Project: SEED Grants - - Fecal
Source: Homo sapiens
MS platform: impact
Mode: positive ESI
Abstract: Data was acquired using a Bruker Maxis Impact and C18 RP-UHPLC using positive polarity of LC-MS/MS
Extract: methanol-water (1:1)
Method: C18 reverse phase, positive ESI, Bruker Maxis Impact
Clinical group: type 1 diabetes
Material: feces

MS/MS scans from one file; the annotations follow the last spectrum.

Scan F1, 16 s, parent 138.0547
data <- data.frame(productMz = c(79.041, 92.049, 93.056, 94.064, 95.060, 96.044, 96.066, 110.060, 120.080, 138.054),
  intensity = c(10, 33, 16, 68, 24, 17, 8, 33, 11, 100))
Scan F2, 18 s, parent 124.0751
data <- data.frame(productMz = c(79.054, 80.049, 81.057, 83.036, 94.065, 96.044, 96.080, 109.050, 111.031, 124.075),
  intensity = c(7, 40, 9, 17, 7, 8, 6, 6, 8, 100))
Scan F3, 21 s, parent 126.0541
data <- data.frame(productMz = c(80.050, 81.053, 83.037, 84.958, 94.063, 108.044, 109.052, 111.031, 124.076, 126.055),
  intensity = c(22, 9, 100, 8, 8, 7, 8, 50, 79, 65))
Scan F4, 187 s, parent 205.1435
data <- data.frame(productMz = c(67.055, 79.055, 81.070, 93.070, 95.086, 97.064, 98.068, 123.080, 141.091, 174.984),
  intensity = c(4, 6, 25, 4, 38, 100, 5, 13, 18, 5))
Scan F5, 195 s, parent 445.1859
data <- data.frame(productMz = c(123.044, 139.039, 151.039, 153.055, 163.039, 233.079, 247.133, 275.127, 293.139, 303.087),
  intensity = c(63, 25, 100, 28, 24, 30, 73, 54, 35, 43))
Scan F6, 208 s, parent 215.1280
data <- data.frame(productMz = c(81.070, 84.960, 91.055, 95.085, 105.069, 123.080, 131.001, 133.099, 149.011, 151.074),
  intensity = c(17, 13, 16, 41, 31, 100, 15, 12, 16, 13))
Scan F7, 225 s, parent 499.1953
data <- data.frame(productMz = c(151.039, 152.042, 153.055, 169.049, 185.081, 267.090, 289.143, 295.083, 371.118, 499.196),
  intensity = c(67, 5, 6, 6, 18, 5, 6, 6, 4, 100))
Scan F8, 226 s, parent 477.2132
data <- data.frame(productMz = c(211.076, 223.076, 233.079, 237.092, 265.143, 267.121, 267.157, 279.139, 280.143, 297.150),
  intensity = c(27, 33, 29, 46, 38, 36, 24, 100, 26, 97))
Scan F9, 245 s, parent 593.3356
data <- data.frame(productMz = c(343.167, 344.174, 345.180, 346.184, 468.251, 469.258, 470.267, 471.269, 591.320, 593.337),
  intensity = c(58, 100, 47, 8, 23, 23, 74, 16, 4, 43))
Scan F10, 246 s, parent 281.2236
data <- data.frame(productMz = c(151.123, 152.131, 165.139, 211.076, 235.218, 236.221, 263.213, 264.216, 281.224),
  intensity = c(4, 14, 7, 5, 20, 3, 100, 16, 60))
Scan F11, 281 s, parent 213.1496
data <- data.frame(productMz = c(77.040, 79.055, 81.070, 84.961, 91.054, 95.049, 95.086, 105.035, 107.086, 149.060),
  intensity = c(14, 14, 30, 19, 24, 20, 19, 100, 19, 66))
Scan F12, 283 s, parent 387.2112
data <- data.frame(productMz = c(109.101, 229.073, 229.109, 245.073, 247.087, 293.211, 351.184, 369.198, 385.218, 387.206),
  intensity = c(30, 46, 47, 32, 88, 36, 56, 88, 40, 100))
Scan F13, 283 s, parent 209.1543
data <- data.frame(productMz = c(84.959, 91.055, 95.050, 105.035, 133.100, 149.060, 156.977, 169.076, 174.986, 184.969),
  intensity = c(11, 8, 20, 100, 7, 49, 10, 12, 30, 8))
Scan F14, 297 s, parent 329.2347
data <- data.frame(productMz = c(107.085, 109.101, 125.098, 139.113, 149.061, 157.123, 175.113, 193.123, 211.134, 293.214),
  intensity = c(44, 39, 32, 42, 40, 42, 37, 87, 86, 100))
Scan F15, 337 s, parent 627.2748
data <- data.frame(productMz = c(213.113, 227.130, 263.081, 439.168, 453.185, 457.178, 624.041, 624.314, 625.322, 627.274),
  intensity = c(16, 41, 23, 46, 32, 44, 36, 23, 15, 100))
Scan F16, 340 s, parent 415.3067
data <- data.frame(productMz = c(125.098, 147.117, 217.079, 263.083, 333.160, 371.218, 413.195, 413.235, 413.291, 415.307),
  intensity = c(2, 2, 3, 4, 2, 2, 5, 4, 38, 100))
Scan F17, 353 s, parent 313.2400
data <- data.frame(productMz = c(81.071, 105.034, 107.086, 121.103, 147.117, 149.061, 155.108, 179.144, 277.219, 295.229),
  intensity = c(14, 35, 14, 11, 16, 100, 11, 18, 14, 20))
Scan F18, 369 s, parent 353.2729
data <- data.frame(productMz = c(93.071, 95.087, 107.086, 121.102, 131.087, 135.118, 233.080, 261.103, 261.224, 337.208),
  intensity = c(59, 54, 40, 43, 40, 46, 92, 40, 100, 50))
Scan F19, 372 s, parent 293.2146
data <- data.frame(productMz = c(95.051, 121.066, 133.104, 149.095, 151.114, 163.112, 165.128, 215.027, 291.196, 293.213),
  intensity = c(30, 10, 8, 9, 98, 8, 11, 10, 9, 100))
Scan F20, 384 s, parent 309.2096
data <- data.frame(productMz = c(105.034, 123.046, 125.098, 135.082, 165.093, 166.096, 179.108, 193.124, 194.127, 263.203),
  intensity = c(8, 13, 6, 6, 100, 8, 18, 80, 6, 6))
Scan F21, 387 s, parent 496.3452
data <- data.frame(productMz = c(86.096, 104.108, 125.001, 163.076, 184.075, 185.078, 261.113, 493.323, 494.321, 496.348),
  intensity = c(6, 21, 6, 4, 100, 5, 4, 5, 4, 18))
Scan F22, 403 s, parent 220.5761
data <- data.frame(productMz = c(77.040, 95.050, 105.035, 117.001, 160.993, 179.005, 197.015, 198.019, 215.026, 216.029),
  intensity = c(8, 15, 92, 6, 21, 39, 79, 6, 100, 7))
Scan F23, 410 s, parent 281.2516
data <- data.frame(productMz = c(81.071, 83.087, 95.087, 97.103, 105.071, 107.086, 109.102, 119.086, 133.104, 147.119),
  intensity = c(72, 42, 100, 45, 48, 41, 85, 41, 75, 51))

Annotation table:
F1 (138.0547): The ion is C7H8NO2+. Class: Pyridines and derivatives.
Peak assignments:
92.049: C6H6N+ (CH2O2 lost)
94.064: C6H8N+ (CO2 lost)
96.044: C5H6NO+ (C2H2O lost)
110.060: C6H8NO+ (CO lost)
138.054: C7H8NO2+ (precursor)
F2 (124.0751): Ion C7H10NO+, likely [M+H]+ of C7H9NO; structure open. Class: Pyridines and derivatives.
Peak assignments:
79.054: C6H7+ (CH3NO lost)
80.049: C5H6N+ (C2H4O lost)
94.065: C6H8N+ (CH2O lost)
96.044: C5H6NO+ (C2H4 lost)
96.080: C6H10N+ (CO lost)
124.075: C7H10NO+ (precursor)
F3 (126.0541): Ion C6H8NO2+, likely [M+H]+ of C6H7NO2; structure open. (p = 0.96).
Peak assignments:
80.050: C5H6N+ (CH2O2 lost)
108.044: C6H6NO+ (H2O lost)
126.055: C6H8NO2+ (precursor)
F4 (205.1435): Ion C10H21O4+, likely [M+H]+ of C10H20O4; structure open. (p = 0.93).
Peak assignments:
79.055: C6H7+
81.070: C6H9+
95.086: C7H11+
97.064: C6H9O+
123.080: C8H11O+ (C2H10O3 lost)
141.091: C8H13O2+ (C2H8O2 lost)
F5 (445.1859): The ion is C24H29O8+.
Peak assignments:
123.044: C7H7O2+
139.039: C7H7O3+
151.039: C8H7O3+
153.055: C8H9O3+
163.039: C9H7O3+
233.079: C13H13O4+
247.133: C15H19O3+
275.127: C16H19O4+
293.139: C16H21O5+
303.087: C16H15O6+
F6 (215.1280): Ion C11H19O4+, likely [M+H]+ of C11H18O4; structure open.
Peak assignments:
81.070: C6H9+
91.055: C7H7+
95.085: C7H11+
105.069: C8H9+
123.080: C8H11O+ (C3H8O3 lost)
F7 (499.1953): Ion C25H32NaO9+, likely [M+Na]+ of C25H32O9; structure open. This ion alone may not settle the call.
Peak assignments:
151.039: C8H7O3+
153.055: C8H9O3+
267.090: C13H15O6+
295.083: C14H15O7+
371.118: C20H19O7+
F8 (477.2132): Ion C25H33O9+, likely [M+H]+ of C25H32O9; structure open. (p = 0.95).
Peak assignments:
211.076: C14H11O2+
223.076: C15H11O2+
233.079: C13H13O4+
237.092: C16H13O2+
265.143: C15H21O4+
267.121: C14H19O5+
267.157: C15H23O4+
279.139: C19H19O2+
297.150: C19H21O3+
F9 (593.3356): Ion C33H45N4O6+, likely [M+H]+ of C33H44N4O6; structure open. Class: Tetrapyrroles and derivatives.
Ranked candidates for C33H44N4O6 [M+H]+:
Urobilinogen, CCC1=C(C)C(Cc2[nH]c(Cc3[nH]c(CC4NC(=O)C(C)=C4CC)c(C)c3CCC(=O)O)c(CCC(=O)O)c2C)NC1=O, p=49%
CCC1=C(C)C(Cc2[nH]c(Cc3[nH]c(CC4NC(=O)C(CC)=C4C)c(C)c3CCC(=O)O)c(CCC(=O)O)c2C)NC1=O, p=3%
CCC=C(C)C(Cc1[nH]c(C=C2N=C(CC3NC(=O)C(C)=C3CC)C(C)=C2CCC(=O)O)c(CCC(=O)O)c1C)NC=O, p=3%
something else, p=45%
Peak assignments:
469.258: C28H37O6+
593.337: C33H45N4O6+ (precursor)
F10 (281.2236): Ion C16H29N2O2+, likely [M+H]+ of C16H28N2O2; structure open. (p = 0.99).
Peak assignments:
165.139: C10H17N2+
235.218: C15H27N2+ (CH2O2 lost)
263.213: C16H27N2O+ (H2O lost)
281.224: C16H29N2O2+ (precursor)
F11 (213.1496): The ion is C12H21O3+. (p = 0.99).
Peak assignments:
77.040: C6H5+
79.055: C6H7+
81.070: C6H9+
91.054: C7H7+
95.049: C6H7O+
95.086: C7H11+
105.035: C7H5O+
107.086: C8H11+
F12 (387.2112): Level 4: C22H28FN2O3+.
Peak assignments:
109.101: C8H13+
245.073: C13H10FN2O2+
247.087: C13H12FN2O2+
369.198: C22H26FN2O2+ (H2O lost)
387.206: C22H28FN2O3+ (precursor)
F13 (209.1543): The ion is C13H21O2+. (p = 1.00).
Peak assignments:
91.055: C7H7+
95.050: C6H7O+
105.035: C7H5O+
133.100: C10H13+ (C3H8O2 lost)
F14 (329.2347): The ion is C18H33O5+. This ion alone may not settle the call.
Peak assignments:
107.085: C8H11+
109.101: C8H13+
125.098: C8H13O+
139.113: C9H15O+
149.061: C9H9O2+
157.123: C9H17O2+
175.113: C12H15O+
211.134: C12H19O3+
293.214: C18H29O3+ (2 H2O lost)
F15 (627.2748): No confident match or formula.
F16 (415.3067): Unassigned.
F17 (313.2400): Ion C18H33O4+, likely [M+H]+ of C18H32O4; structure open. (p = 0.71).
Peak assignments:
81.071: C6H9+
105.034: C7H5O+
107.086: C8H11+
121.103: C9H13+
147.117: C11H15+
149.061: C9H9O2+
155.108: C9H15O2+
179.144: C12H19O+
277.219: C18H29O2+ (2 H2O lost)
295.229: C18H31O3+ (H2O lost)
F18 (353.2729): Ion C21H37O4+, likely [M+H]+ of C21H36O4; structure open.
Peak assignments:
93.071: C7H9+
95.087: C7H11+
107.086: C8H11+
121.102: C9H13+
131.087: C10H11+
135.118: C10H15+
261.224: C18H29O+ (C3H8O3 lost)
F19 (293.2146): The ion is C18H29O3+. (p = 1.00).
Peak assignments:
95.051: C6H7O+
121.066: C8H9O+
149.095: C10H13O+
151.114: C10H15O+
163.112: C11H15O+
165.128: C11H17O+
293.213: C18H29O3+ (precursor)
F20 (309.2096): Ion C18H29O4+, likely [M+H]+ of C18H28O4; structure open.
Peak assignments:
105.034: C7H5O+
123.046: C7H7O2+
125.098: C8H13O+
135.082: C9H11O+
165.093: C10H13O2+
179.108: C11H15O2+
193.124: C12H17O2+
263.203: C17H27O2+ (CH2O2 lost)
F21 (496.3452): The ion is C24H51NO7P+. Class: Glycerophospholipids. (p = 0.99).
Peak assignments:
86.096: C5H12N+
104.108: C5H14NO+
125.001: C2H6O4P+
F22 (220.5761): Unassigned.
F23 (281.2516): The ion is C18H33O2+. Class: Fatty Acyls. (p = 1.00).
Peak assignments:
81.071: C6H9+
83.087: C6H11+
95.087: C7H11+
97.103: C7H13+
105.071: C8H9+
107.086: C8H11+
109.102: C8H13+
119.086: C9H11+
147.119: C11H15+
